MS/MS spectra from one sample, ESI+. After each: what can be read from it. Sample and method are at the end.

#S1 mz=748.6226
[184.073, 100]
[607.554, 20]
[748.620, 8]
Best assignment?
[M+H]+ of PC O-34:0, C42H86NO7P (rule-based lipid annotation).
Fragment ions: 748.620 C42H87NO7P+ (precursor) | 184.073 C5H15NO4P+

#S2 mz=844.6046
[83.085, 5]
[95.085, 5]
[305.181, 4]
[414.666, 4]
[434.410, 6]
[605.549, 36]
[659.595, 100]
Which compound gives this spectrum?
[M+H]+ of PS 40:2, C46H86NO10P (rule-based lipid annotation). Only the total of carbons and double bonds is known.
Fragment ions: 659.595 C43H79O4+ | 605.549 C39H73O4+ | 95.085 C7H11+ | 83.085 C6H11+

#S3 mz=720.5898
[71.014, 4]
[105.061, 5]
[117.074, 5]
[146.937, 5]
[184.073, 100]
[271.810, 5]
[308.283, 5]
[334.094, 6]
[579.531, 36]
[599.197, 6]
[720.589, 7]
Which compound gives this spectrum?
Level 3: PC O-32:0 | C40H82NO7P | [M+H]+. Sum composition; the individual chains are not resolved.
Fragment ions: 720.589 C40H83NO7P+ (precursor) | 579.531 C37H71O4+ | 184.073 C5H15NO4P+

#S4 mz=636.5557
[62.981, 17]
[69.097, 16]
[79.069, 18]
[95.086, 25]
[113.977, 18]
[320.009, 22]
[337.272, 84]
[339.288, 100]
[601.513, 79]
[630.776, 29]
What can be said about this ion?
DG 18:1_18:2, C39H70O5, [M+NH4]+; diacylglycerol by its class-specific fragments.
Fragment ions: 339.288 C21H39O3+ | 337.272 C21H37O3+ | 95.086 C7H11+

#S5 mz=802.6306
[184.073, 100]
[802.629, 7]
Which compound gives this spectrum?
Likely formula C45H88NO8P ([M+H]+, ion C45H89NO8P+). Likely class: Glycerophospholipids.
Fragment ions: 802.629 C45H89NO8P+ (precursor) | 184.073 C5H15NO4P+

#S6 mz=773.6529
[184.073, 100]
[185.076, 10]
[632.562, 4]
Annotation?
Lipid SM 39:1;O2 (C44H89N2O6P, [M+H]+); chains and positions are not fixed.
Fragment ions: 184.073 C5H15NO4P+

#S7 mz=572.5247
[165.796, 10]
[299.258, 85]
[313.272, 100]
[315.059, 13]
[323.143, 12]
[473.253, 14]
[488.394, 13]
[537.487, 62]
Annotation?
diacylglycerol; DG 15:0_16:0; C34H66O5; [M+NH4]+.
Fragment ions: 537.487 C34H65O4+ | 313.272 C19H37O3+ | 299.258 C18H35O3+

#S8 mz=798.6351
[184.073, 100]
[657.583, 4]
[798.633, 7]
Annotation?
Likely formula C46H88NO7P ([M+H]+, ion C46H89NO7P+). Likely class: Glycerophospholipids.
Fragment ions: 798.633 C46H89NO7P+ (precursor) | 184.073 C5H15NO4P+

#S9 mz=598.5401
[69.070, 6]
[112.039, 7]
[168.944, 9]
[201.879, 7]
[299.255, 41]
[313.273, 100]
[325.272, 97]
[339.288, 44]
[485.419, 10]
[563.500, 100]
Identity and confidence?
diacylglycerol; DG 33:1; C36H68O5; [M+NH4]+.
Fragment ions: 563.500 C36H67O4+ | 485.419 C29H57O5+ | 339.288 C21H39O3+ | 325.272 C20H37O3+ | 313.273 C19H37O3+ | 112.039 C5H6NO2+ | 69.070 C5H9+

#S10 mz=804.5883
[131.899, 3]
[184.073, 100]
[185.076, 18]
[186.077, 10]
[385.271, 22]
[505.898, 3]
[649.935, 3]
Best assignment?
Ion formula C47H83NO7P+; adduct and structure open. Likely class: Glycerophospholipids.
Fragment ions: 184.073 C5H15NO4P+

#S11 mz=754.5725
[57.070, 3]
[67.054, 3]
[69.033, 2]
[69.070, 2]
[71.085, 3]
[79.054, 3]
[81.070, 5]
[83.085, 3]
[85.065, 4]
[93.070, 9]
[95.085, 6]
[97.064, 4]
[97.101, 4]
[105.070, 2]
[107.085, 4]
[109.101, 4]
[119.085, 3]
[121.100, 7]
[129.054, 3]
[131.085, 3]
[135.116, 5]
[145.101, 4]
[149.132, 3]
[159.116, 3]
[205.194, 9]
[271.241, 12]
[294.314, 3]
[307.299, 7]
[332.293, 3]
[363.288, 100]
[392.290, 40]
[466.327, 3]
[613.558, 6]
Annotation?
Likely formula C43H80NO7P ([M+H]+, ion C43H81NO7P+). Likely class: Glycerophospholipids.
Fragment ions: 392.290 C20H43NO4P+ | 363.288 C23H39O3+ | 307.299 C21H39O+ | 271.241 C20H31+ | 205.194 C15H25+ | 135.116 C10H15+ | 121.100 C9H13+ | 107.085 C8H11+ | 95.085 C7H11+ | 93.070 C7H9+ | 81.070 C6H9+

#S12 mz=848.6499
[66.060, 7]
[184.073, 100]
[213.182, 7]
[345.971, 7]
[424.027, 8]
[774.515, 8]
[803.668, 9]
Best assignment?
Level 3: PC O-42:6 | C50H90NO7P | [M+H]+. Only the total of carbons and double bonds is known.
Fragment ions: 184.073 C5H15NO4P+

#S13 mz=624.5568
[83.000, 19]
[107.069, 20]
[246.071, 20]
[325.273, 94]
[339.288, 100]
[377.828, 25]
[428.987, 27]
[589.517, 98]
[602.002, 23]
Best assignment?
DG 17:1_18:1, C38H70O5, [M+NH4]+; diacylglycerol by its class-specific fragments.
Fragment ions: 589.517 C38H69O4+ | 339.288 C21H39O3+ | 325.273 C20H37O3+ | 107.069 C4H11O3+ | 83.000 C3HNO2+•

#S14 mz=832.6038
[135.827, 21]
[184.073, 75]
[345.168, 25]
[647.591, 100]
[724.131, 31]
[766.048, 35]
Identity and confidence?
Lipid: PS 39:1 (C45H86NO10P, [M+H]+).
Fragment ions: 345.168 C20H25O5+

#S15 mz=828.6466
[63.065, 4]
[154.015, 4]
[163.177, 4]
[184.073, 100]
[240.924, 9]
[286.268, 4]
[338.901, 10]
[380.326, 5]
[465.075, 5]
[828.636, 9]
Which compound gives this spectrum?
Ion formula C47H91NO8P+; adduct and structure open. Likely class: Glycerophospholipids.
Fragment ions: 828.636 C47H91NO8P+ (precursor) | 380.326 C20H47NO3P+ | 184.073 C5H15NO4P+

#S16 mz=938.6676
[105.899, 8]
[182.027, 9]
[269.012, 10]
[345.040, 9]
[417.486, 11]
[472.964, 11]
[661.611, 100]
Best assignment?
[M+NH4]+ of PI 40:1, C49H93O13P (rule-based lipid annotation).
Fragment ions: 661.611 C43H81O4+

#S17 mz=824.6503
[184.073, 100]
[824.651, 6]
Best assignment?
ether phosphatidylcholine; PC O-40:4; C48H90NO7P; [M+H]+. Only the total of carbons and double bonds is known.
Fragment ions: 824.651 C48H91NO7P+ (precursor) | 184.073 C5H15NO4P+

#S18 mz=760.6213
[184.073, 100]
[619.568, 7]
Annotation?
Lipid: PC O-35:1 (C43H86NO7P, [M+H]+).
Fragment ions: 184.073 C5H15NO4P+

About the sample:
Sample origin: Homo sapiens
Mass spectrometer: Thermo Q Exactive Orbitrap
Strain: CWR22res
Material: prostate cancer cells
Extract: butanol-methanol 1:1
Genotype: empty vector control
Sample: chromatography: Reversed phase; Acquity CSH C18 (100 x 2.1mm, 1.7um); condition: CWR22res_EV
Study: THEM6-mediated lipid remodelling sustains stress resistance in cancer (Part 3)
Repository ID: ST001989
